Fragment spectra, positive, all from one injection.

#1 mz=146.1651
58.065,5[C3H8N+ loss of C4H12N2] 72.081,100[C4H10N+ loss of C3H10N2] 75.092,9[C3H11N2+ loss of C4H9N] 112.112,26 129.139,14[C7H17N2+ loss of NH3]
146.165,12[precursor]
Identity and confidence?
spermidine, C7H19N3, [M+H]+, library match (level 2). SMILES C(CN)CNCCCCN. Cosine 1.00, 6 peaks. tR 49 s.

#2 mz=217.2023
72.081,27[C4H10N+] 98.096,14 112.112,25[C7H14N+] 129.102,23[C6H13N2O+ loss of C4H12N2] 129.138,12[C7H17N2+ loss of C3H8N2O]
143.118,16[C7H15N2O+ loss of C3H10N2] 146.129,11[C6H16N3O+ loss of C4H9N] 200.176,20[C10H22N3O+ loss of NH3] 206.935,8 217.203,100[precursor]
What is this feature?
Level 3: related to the [M+H]+ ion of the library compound, CCCC(=O)NCCCCNCCCN, with +N -CH (+0.9952 Da). (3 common, 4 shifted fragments) So [M+H]+ of C10H24N4O. Treat the relationship as a lead only. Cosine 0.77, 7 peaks. tR 50 s.

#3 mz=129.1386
58.065,11[C3H8N+ loss of C4H9N] 72.081,24[C4H10N+ loss of C3H7N] 84.081,17[C5H10N+ loss of C2H7N] 112.112,100[C7H14N+ loss of NH3] 129.139,55[precursor]
Best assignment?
Composition C7H17N2+; not identified further. Possibly formed in the source. Estimated probability 1.00. tR 53 s.

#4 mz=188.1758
58.065,7[C3H8N+] 72.081,80[C4H10N+] 100.076,65[C5H10NO+ loss of C4H12N2] 112.112,6[C7H14N+ loss of C2H8N2O] 114.091,17[C6H12NO+ loss of C3H10N2]
117.102,13[C5H13N2O+ loss of C4H9N] 131.118,5[C6H15N2O+ loss of C3H7N] 171.149,68[C9H19N2O+ loss of NH3] 188.176,100[precursor]
Annotation?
Best structure, with high confidence: N8-Acetylspermidine, CC(=O)NCCCCNCCCN (C9H21N3O, [M+H]+). Estimated probability 0.94. tR 56 s.
Chance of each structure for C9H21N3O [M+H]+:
  N8-Acetylspermidine, CC(=O)NCCCCNCCCN: 94%
  none of these: 6%

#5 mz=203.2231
58.065,4[C3H8N+] 84.081,5[C5H10N+] 112.112,64 129.139,100[C7H17N2+ loss of C3H10N2] 192.987,6
203.223,28[precursor]
Annotation?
Putatively Spermine (C10H26N4, [M+H]+): NCCCNCCCCNCCCN. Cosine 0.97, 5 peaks. tR 56 s.

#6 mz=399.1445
97.029,36[C5H5O2+] 102.055,24[C4H8NO2+] 136.062,51[C5H6N5+ protonated adenine] 250.094,100[C10H12N5O3+] 256.931,17
264.089,6 274.941,11 298.097,29[C11H16N5O3S+] 370.910,10 388.921,23
What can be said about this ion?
[M+H]+ of S-adenosyl-L-methionine (C15H22N6O5S); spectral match. C[S+](CCC(N)C(=O)[O-])CC1OC(n2cnc3c(N)ncnc32)C(O)C1O. tR 56 s.

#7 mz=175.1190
60.056,58 70.065,60[C4H8N+] 72.081,4[C4H10N+] 112.087,6[C5H10N3+ loss of CH5NO2] 116.071,50[C5H10NO2+ loss of CH5N3]
130.098,18[C5H12N3O+ loss of CH3NO] 157.108,5[C6H13N4O+ loss of H2O] 158.093,20[C6H12N3O2+ loss of NH3] 175.119,100[precursor]
Which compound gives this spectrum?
Putatively Arginine (C6H14N4O2, [M+H]+): C(CCC(N)C(=O)O)NC(=N)N. tR 58 s.

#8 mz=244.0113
70.065,47[C4H8N+] 84.081,100[C5H10N+] 86.096,13[C5H12N+] 101.107,10 129.102,19
147.112,13 184.938,90[C2H4KNaO4P+ loss of C3H9N] 186.078,14 226.154,12 244.012,35[precursor]
Which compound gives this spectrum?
Composition C5H13KNNaO4P+; not identified further. This ion alone may not settle the call. Estimated probability 0.97. tR 64 s.

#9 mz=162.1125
60.081,17[C3H10N+] 85.029,3[C4H5O2+ loss of C3H11NO] 98.060,1[C5H8NO+ loss of C2H8O2] 102.091,4[C5H12NO+ loss of C2H4O2] 103.039,18[C4H7O3+ loss of C3H9N]
162.112,100[precursor]
Identity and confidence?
Composition C7H16NO3+; not identified further. Estimated probability 1.00. tR 65 s.

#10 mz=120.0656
56.050,52[C3H6N+ loss of CH2O2 + H2O] 74.060,100[C3H8NO+ loss of CH2O2] 84.044,4[C4H6NO+ loss of 2 H2O] 102.055,27[C4H8NO2+ loss of H2O] 120.066,9[precursor]
Identity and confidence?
Likely formula C4H9NO3 ([M+H]+, ion C4H10NO3+). Estimated probability 1.00. tR 65 s.
Chance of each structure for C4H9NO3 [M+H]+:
  threonine, CC(O)C(N)C(=O)O: 16%
  none of these: 84%

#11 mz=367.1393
86.097,7[C5H12N+] 104.107,50[C5H14NO+] 184.073,100[C5H15NO4P+] 367.140,17[precursor]
Annotation?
Composition C10H29N2O8P2+; not identified further. This ion alone may not settle the call. Estimated probability 0.95. tR 65 s.

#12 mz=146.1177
60.081,50[C3H10N+ loss of C4H6O2] 84.044,56[C4H6NO+ loss of C3H10O] 87.044,85[C4H7O2+ loss of C3H9N] 101.071,4 130.050,61
146.118,100[precursor]
Which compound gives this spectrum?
Composition C7H16NO2+; not identified further. Estimated probability 1.00. tR 66 s.

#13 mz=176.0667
74.024,41[C2H4NO2+] 87.055,99[C3H7N2O+ loss of C2H3NO3] 88.039,84[C3H6NO2+ loss of C2H4N2O2] 113.071,7 116.034,40[C4H6NO3+ loss of CH4N2O]
131.045,13[C4H7N2O3+ loss of CH3NO] 133.061,100[C4H9N2O3+ loss of HNCO] 134.045,32[C4H8NO4+ loss of CH2N2] 159.040,31[C5H7N2O4+ loss of NH3] 159.076,18
What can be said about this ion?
Likely formula C5H9N3O4 ([M+H]+, ion C5H10N3O4+). Estimated probability 0.97. tR 68 s.
Chance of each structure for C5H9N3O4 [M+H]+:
  4-amino-2-(carbamoylamino)-4-oxobutanoic acid, NC(=O)CC(NC(N)=O)C(=O)O: 43%
  2-amino-4-(carbamoylamino)-4-oxobutanoic acid, NC(=O)NC(=O)CC(N)C(=O)O: 27%
  none of these: 30%

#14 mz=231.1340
70.065,56[C4H8N+] 97.028,9[C5H5O2+] 98.984,4 116.071,100[C5H10NO2+]
Which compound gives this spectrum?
Composition C10H19N2O4+; not identified further. Estimated probability 1.00. tR 69 s.

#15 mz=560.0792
97.028,8[C5H5O2+] 136.062,100[C5H6N5+] 348.071,42[C10H15N5O7P+] 428.038,10[C10H16N5O10P2+]
Which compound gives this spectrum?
[M+H]+ of C15H23N5O14P2: Adenosine 5'-diphosphoribose, Nc1ncnc2c1ncn2C1OC(COP(=O)(O)OP(=O)(O)OCC(O)C(O)C(O)C=O)C(O)C1O, or an isomer much like it. Estimated probability 1.00. tR 69 s.
Chance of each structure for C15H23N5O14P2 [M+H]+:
  Adenosine 5'-diphosphoribose, Nc1ncnc2c1ncn2C1OC(COP(=O)(O)OP(=O)(O)OCC2OC(O)C(O)C2O)C(O)C1O: 13%
  none of these: 87%

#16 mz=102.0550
56.050,51[C3H6N+ loss of CH2O2] 56.965,9 58.065,17[C3H8N+ loss of CO2] 60.045,8[C2H6NO+ loss of C2H2O] 71.073,24
72.081,9 79.018,9 84.044,100[C4H6NO+ loss of H2O] 85.089,11 102.055,8[precursor]
Which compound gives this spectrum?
Composition C4H8NO2+; not identified further. Possibly formed in the source. Estimated probability 1.00. tR 69 s.

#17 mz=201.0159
61.029,7[C2H5O2+] 71.013,8[C3H3O2+] 98.984,100[H4O4P+] 103.039,100[C4H7O3+ loss of H3PO4] 140.995,29[C2H6O5P+ loss of C2H4O2]
201.016,10[precursor]
Annotation?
Likely formula C4H9O7P ([M+H]+, ion C4H10O7P+). Estimated probability 0.99. tR 69 s.
Chance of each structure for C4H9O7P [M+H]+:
  COC(=O)C(O)COP(=O)(O)O (in silico): 20%
  Erythrose 4-phosphate, O=CC(O)C(O)COP(=O)(O)O: 8%
  none of these: 72%

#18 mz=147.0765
84.044,100[C4H6NO+ loss of CH5NO2] 102.055,24[C4H8NO2+ loss of CH3NO] 130.050,58[C5H8NO3+ loss of NH3]
Annotation?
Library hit: Glutamine; C5H10N2O3; [M+H]+; N=C(O)CCC(N)C(=O)O. tR 70 s.

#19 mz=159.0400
61.040,6 70.029,8[C3H4NO+ loss of C2H3NO3] 74.024,73[C2H4NO2+ loss of C3H3NO2] 87.055,8[C3H7N2O+ loss of C2O3] 88.039,100[C3H6NO2+ loss of C2HNO2]
99.008,5[C4H3O3+ loss of CH4N2O] 113.035,5[C4H5N2O2+ loss of CH2O2] 116.034,14[C4H6NO3+ loss of HNCO] 131.045,11[C4H7N2O3+ loss of CO] 159.040,5[precursor]
Identity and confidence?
Neutral formula C5H6N2O4 ([M+H]+); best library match Dihydroorotic acid, SMILES O=C1CC(C(=O)O)NC(=O)N1. Isomers are not excluded. Possibly an in-source product of scan 13. tR 70 s.

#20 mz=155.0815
95.060,17[C5H7N2+ loss of C2H4O2] 137.071,100[C7H9N2O+ loss of H2O] 155.081,86[precursor]
Which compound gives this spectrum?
Likely formula C7H10N2O2 ([M+H]+, ion C7H11N2O2+). Estimated probability 1.00. tR 71 s.

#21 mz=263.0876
88.039,82[C3H6NO2+] 102.055,34[C4H8NO2+] 130.050,73[C5H8NO3+] 136.039,38[C7H6NO2+] 148.061,98[C5H10NO4+]
185.056,100[C7H9N2O4+ loss of C2H6O3] 203.066,39[C7H11N2O5+ loss of C2H4O2] 228.050,48[C9H10NO6+ loss of H2O + NH3] 245.077,63[C9H13N2O6+ loss of H2O] 263.088,100[precursor]
What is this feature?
Composition C9H15N2O7+; not identified further. Estimated probability 1.00. tR 73 s.

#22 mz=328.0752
124.036,1 152.032,4[C5H7NNaO3+] 156.027,8[C4H7NNaO4+] 170.042,12[C5H9NNaO4+] 181.022,7[C5H6N2NaO4+]
199.033,17[C5H8N2NaO5+] 285.070,15[C9H14N2NaO7+ loss of HNCO] 310.064,2 311.049,12[C10H12N2NaO8+ loss of NH3] 328.075,100[precursor]
Annotation?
Likely formula C10H15N3O8 ([M+Na]+, ion C10H15N3NaO8+). Estimated probability 0.99. tR 73 s.
Chance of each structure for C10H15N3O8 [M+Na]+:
  NC(=O)NC(CC(=O)O)C(=O)NC(CCC(=O)O)C(=O)O (in silico): 23%
  none of these: 77%

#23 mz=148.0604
60.045,18[C2H6NO+ loss of C3H4O3] 84.044,100[C4H6NO+ loss of CH2O2 + H2O] 88.039,6[C3H6NO2+ loss of C2H4O2] 102.055,34[C4H8NO2+ loss of CH2O2] 106.050,30[C3H8NO3+ loss of C2H2O]
130.050,34[C5H8NO3+ loss of H2O] 148.061,8[precursor]
Best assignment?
Composition C5H10NO4+; not identified further. Estimated probability 1.00. May be an in-source fragment of scan 21. tR 74 s.

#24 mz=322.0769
84.045,87[C4H6NO+] 102.055,24[C4H8NO2+] 130.050,34[C5H8NO3+] 174.040,23[C6H8NO5+] 194.045,79[C9H8NO4+]
212.055,88[C9H10NO5+] 240.050,59[C10H10NO6+ loss of CH6O4] 258.061,100[C10H12NO7+ loss of CH2O2 + H2O] 276.072,61[C10H14NO8+ loss of CH2O2] 286.056,30[C11H12NO8+ loss of 2 H2O]
What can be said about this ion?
Likely formula C11H15NO10 ([M+H]+, ion C11H16NO10+). Class: Carboxylic acids and derivatives. Estimated probability 0.99. tR 79 s.
Chance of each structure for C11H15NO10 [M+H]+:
  O=C(O)CCC(NC(=O)CC(O)(CC(=O)O)C(=O)O)C(=O)O: 37%
  O=C(O)CCC(NC(=O)C(O)(CC(=O)O)CC(=O)O)C(=O)O: 11%
  NC(CCC(=O)O)C(=O)OC(CC(=O)O)(CC(=O)O)C(=O)O: 6%
  none of these: 46%

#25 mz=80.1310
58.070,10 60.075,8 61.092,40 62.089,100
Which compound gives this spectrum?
No confident match or formula. tR 81 s.

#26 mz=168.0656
84.960,7 130.982,11 144.998,41 150.055,100[C8H8NO2+ loss of H2O] 168.065,7[precursor]
Identity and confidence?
Likely formula C8H9NO3 ([M+H]+, ion C8H10NO3+). Estimated probability 0.98. tR 82 s.
Chance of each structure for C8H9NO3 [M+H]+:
  Pyridoxal, Cc1ncc(CO)c(C=O)c1O: 27%
  4,5,6,7-tetrahydrofuro[3,2-b]pyridine-3-carboxylic acid, O=C(O)c1coc2c1NCCC2: 3%
  none of these: 70%

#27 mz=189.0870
84.045,23[C4H6NO+] 124.100,6 130.050,100[C5H8NO3+ loss of C2H5NO] 147.076,5[C5H11N2O3+ loss of C2H2O] 172.061,12[C7H10NO4+ loss of NH3]
Annotation?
Neutral formula C7H12N2O4 ([M+H]+); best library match Aceglutamide, SMILES CC(O)=NC(CCC(=N)O)C(=O)O. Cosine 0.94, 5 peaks. tR 83 s.

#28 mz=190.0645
84.044,6[C4H6NO+] 87.987,4 100.022,9[C4H6NS+ loss of C2H6N2O2] 130.050,20 131.053,13
146.027,100[C5H8NO2S+ loss of CH4N2] 173.038,7[C6H9N2O2S+ loss of NH3] 190.065,48[precursor]
Which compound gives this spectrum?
Likely formula C6H11N3O2S ([M+H]+, ion C6H12N3O2S+). Estimated probability 0.89. tR 84 s.

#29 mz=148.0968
74.024,16[C2H4NO2+ loss of C4H10O] 84.044,100[C4H6NO+ loss of C2H8O2] 102.055,33[C4H8NO2+ loss of C2H6O] 130.050,39
Annotation?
Composition C6H14NO3+; not identified further. Class: Carboxylic acids and derivatives. Estimated probability 1.00. tR 85 s.

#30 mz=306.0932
84.044,23[C4H6NO+] 88.039,56[C3H6NO2+] 102.055,18[C4H8NO2+] 130.050,37[C5H8NO3+] 131.045,40[C4H7N2O3+]
148.060,100[C5H10NO4+] 159.040,37[C5H7N2O4+] 185.056,31[C7H9N2O4+] 245.077,27[C9H13N2O6+ loss of CH3NO2] 263.088,83[C9H15N2O7+ loss of HNCO]
Identity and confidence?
Likely formula C10H15N3O8 ([M+H]+, ion C10H16N3O8+). Class: Carboxylic acids and derivatives. Estimated probability 1.00. tR 86 s.
Chance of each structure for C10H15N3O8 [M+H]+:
  NC(=O)NC(CC(=O)O)C(=O)NC(CCC(=O)O)C(=O)O (in silico): 23%
  none of these: 77%

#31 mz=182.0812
119.049,17[C8H7O+ loss of CH5NO2] 123.044,31[C7H7O2+ loss of C2H5NO] 136.076,100[C8H10NO+ loss of CH2O2] 147.044,19[C9H7O2+ loss of H2O + NH3] 165.055,58[C9H9O3+ loss of NH3]
182.081,9[precursor]
What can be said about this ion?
C9H11NO3, seen as [M+H]+. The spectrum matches Tyrosine, NC(Cc1ccc(O)cc1)C(=O)O (MSI level 2). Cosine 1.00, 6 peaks. tR 86 s.

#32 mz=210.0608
129.018,100[C5H5O4+ loss of CH7NO3] 136.040,9 139.003,29 147.029,65[C5H7O5+ loss of CH5NO2] 157.013,45[C6H5O5+ loss of 2 H2O + NH3]
175.024,51[C6H7O6+ loss of H2O + NH3] 193.034,9[C6H9O7+ loss of NH3]
What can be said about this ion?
Level 2: Citric acid | C6H8O7 | [M+NH4]+ | OC(=O)C(O)(CC(=O)O)CC(=O)O. tR 86 s.

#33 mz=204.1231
60.081,20[C3H10N+] 85.028,100[C4H5O2+] 145.050,19[C6H9O4+ loss of C3H9N] 204.123,74[precursor]
What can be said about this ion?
Composition C9H18NO4+; not identified further. Estimated probability 1.00. tR 86 s.

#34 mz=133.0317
57.034,4[C3H5O+ loss of C2H4OS] 58.995,6[C2H3S+ loss of C3H6O2] 61.011,55[C2H5S+ loss of C3H4O2] 75.026,4[C3H7S+ loss of C2H2O2] 85.011,7[C4H5S+ loss of CH4O2]
85.029,15[C4H5O2+ loss of CH4S] 87.026,100[C4H7S+ loss of CH2O2] 105.001,5[C3H5O2S+ loss of C2H4] 105.037,5[C4H9OS+ loss of CO] 133.032,62[precursor]
What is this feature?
Composition C5H9O2S+; not identified further. Class: Lactones. Estimated probability 1.00. tR 86 s.

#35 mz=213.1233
70.065,100[C4H8N+] 116.071,28[C5H10NO2+ loss of C5H7NO] 213.123,70[precursor]
Best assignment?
Likely formula C10H16N2O3 ([M+H]+, ion C10H17N2O3+). Class: Carboxylic acids and derivatives. Estimated probability 0.94. tR 86 s.
Chance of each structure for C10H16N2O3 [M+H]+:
  Pro-Pro, O=C(O)C1CCCN1C(=O)C1CCCN1: 30%
  none of these: 70%

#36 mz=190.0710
84.045,22[C4H6NO+] 102.055,14[C4H8NO2+ loss of C3H4O3] 130.050,100[C5H8NO3+ loss of C2H4O2] 144.065,5[C6H10NO3+ loss of CH2O2] 148.060,19[C5H10NO4+ loss of C2H2O]
172.060,4[C7H10NO4+ loss of H2O]
Which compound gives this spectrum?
N-acetyl-dl-glutamic acid, C7H11NO5, [M+H]+, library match (level 2). SMILES O=C(C)NC(CCC(=O)O)C(=O)O. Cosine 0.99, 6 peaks. tR 89 s.

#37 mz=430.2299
84.081,14[C5H10N+] 112.039,5[C5H6NO2+] 129.102,100[C6H13N2O+] 136.062,27[C5H6N5+] 137.065,6
186.124,41[C8H16N3O2+] 279.146,7 297.156,19[C13H21N4O4+] 315.166,14[C13H23N4O5+] 430.231,52[precursor]
Which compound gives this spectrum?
Likely formula C18H31N5O7 ([M+H]+, ion C18H32N5O7+). Estimated probability 0.91. tR 92 s.
Chance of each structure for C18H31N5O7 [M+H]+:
  NCCCCC(NC(=O)CNC(=O)C(N)CCC(=O)O)C(=O)N1CCCC1C(=O)O (in silico): 7%
  NCCCCC(N)C(=O)NCC(=O)NC(CCC(=O)O)C(=O)N1CCCC1C(=O)O (in silico): 3%
  none of these: 90%

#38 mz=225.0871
96.068,3 112.050,3 151.087,7[C8H11N2O+ loss of C2H2O3] 161.071,35[C9H9N2O+ loss of CH2O2 + H2O] 179.082,27[C9H11N2O2+ loss of CH2O2]
181.097,3[C9H13N2O2+ loss of CO2] 189.065,9[C10H9N2O2+ loss of 2 H2O] 196.974,3 207.076,14[C10H11N2O3+ loss of H2O] 225.087,100[precursor]
What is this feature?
Likely formula C10H12N2O4 ([M+H]+, ion C10H13N2O4+). Estimated probability 0.88. tR 93 s.
Chance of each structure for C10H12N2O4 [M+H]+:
  3-[5-(2-carboxyethyl)pyrazin-2-yl]propanoic acid, O=C(O)CCc1cnc(CCC(=O)O)cn1: 22%
  none of these: 78%

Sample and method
Mass spectrometer: Q Exactive HF
Preparation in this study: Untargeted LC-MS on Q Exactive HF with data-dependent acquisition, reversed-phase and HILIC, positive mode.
Sample metadata: run type: pooled QC; method: reversed-phase LC, positive mode, DDA
Data set: Metabolomics Workbench ST001429 - GNPS MYC regulates ribosome biogenesis and mitochondrial gene expression programs through its interaction with Host Cell Factor-1
